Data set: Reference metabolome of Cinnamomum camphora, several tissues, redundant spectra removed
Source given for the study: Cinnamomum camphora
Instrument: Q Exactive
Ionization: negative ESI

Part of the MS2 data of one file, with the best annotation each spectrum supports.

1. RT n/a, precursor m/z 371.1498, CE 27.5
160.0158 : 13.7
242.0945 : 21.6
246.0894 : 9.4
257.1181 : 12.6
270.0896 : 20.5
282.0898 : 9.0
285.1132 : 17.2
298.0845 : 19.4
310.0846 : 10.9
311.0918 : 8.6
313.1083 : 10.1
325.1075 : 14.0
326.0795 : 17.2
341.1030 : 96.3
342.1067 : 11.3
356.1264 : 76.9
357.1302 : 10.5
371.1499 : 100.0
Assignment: Ion C21H23O6-, likely [M-H]- of C21H24O6; structure open.
Fragment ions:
371.1499 precursor
356.1264 C20H20O6-•
341.1030 C19H17O6- loss of C2H6
325.1075 C19H17O5- loss of C2H6O
313.1083 C18H17O5- loss of C3H6O
311.0918 C18H15O5- loss of C3H8O
310.0846 C18H14O5-•
298.0845 C17H14O5-•
285.1132 C17H17O4- loss of C4H6O2
270.0896 C16H14O4-•
257.1181 C16H17O3-
242.0945 C15H14O3-•

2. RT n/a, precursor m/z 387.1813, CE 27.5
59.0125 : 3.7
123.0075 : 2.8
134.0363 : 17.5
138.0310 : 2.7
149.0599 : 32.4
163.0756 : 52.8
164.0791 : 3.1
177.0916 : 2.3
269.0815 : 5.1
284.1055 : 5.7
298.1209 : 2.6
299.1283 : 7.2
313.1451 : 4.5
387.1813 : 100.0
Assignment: Ion C22H27O6-, likely [M-H]- of C22H28O6; structure open.
Fragment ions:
387.1813 precursor
313.1451 C19H21O4- loss of C3H6O2
299.1283 C18H19O4- loss of C4H8O2
284.1055 C17H16O4-•
269.0815 C16H13O4-
177.0916 C11H13O2-
163.0756 C10H11O2-
149.0599 C9H9O2-

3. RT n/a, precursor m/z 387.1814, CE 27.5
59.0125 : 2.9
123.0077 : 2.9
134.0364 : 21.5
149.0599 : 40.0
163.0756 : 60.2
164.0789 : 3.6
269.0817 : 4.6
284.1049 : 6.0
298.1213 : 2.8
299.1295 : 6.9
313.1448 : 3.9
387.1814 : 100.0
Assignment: Ion C22H27O6-, likely [M-H]- of C22H28O6; structure open.
Fragment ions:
387.1814 precursor
313.1448 C19H21O4- loss of C3H6O2
299.1295 C18H19O4- loss of C4H8O2
269.0817 C16H13O4-
163.0756 C10H11O2-

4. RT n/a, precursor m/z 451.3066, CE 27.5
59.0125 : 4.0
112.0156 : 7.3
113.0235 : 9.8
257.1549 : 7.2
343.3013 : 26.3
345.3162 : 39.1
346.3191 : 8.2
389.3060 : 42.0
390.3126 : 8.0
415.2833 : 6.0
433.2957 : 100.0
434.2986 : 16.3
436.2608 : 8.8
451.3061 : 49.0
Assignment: Composition C26H43O6-; not identified further.
Fragment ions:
451.3061 precursor
433.2957 C26H41O5- loss of H2O
389.3060 C25H41O3- loss of CH2O3
345.3162 C24H41O-
343.3013 C24H39O-

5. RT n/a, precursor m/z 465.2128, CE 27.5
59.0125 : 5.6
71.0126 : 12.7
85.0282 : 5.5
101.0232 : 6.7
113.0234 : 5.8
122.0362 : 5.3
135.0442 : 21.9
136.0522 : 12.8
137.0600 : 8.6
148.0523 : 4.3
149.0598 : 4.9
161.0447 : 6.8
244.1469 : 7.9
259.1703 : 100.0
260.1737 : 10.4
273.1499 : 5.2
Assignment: Ion C24H33O9-, likely [M-H]- of C24H34O9; structure open.
Fragment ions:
273.1499 C17H21O3-
259.1703 C17H23O2-
161.0447 C6H9O5-
137.0600 C8H9O2-
136.0522 C8H8O2-•

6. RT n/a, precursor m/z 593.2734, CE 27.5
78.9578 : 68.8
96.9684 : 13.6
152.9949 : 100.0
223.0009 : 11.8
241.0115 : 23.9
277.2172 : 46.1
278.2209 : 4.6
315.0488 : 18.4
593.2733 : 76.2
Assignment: lysophosphatidylinositol; LPI 18:3; C27H47O12P; [M-H]-. The chain is known only by its carbons and double bonds.
Fragment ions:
593.2733 precursor
315.0488 C9H16O10P-
277.2172 C18H29O2-
241.0115 C6H10O8P-
223.0009 C6H8O7P-

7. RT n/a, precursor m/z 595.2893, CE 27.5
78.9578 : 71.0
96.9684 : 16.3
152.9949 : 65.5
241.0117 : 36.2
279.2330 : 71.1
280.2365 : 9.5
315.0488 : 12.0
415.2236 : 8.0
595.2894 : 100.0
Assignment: Level 3: LPI 18:2 | C27H49O12P | [M-H]-.
Fragment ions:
595.2894 precursor
315.0488 C9H16O10P-
279.2330 C18H31O2-
241.0117 C6H10O8P-

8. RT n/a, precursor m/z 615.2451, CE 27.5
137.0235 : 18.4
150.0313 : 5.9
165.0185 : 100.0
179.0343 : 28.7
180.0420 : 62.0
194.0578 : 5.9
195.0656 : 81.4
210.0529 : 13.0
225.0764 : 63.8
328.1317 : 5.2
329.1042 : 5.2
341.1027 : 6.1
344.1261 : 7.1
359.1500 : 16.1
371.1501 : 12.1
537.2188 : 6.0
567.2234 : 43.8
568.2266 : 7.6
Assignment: Ion C32H39O12-, likely [M-H]- of C32H40O12; structure open.
Ranked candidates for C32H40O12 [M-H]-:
0.14 COc1cc(C(O)C(CO)Oc2c(OC)cc(C3Oc4c(OC)cc(CCCO)cc4C3CO)cc2OC)cc(OC)c1O (in silico)
0.86 something else
Fragment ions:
567.2234 C31H35O10- loss of CH4O2
371.1501 C21H23O6-
359.1500 C20H23O6-
341.1027 C19H17O6-
329.1042 C18H17O6-
225.0764 C11H13O5-
210.0529 C10H10O5-•
195.0656 C10H11O4-
180.0420 C9H8O4-•
179.0343 C9H7O4-
165.0185 C8H5O4-
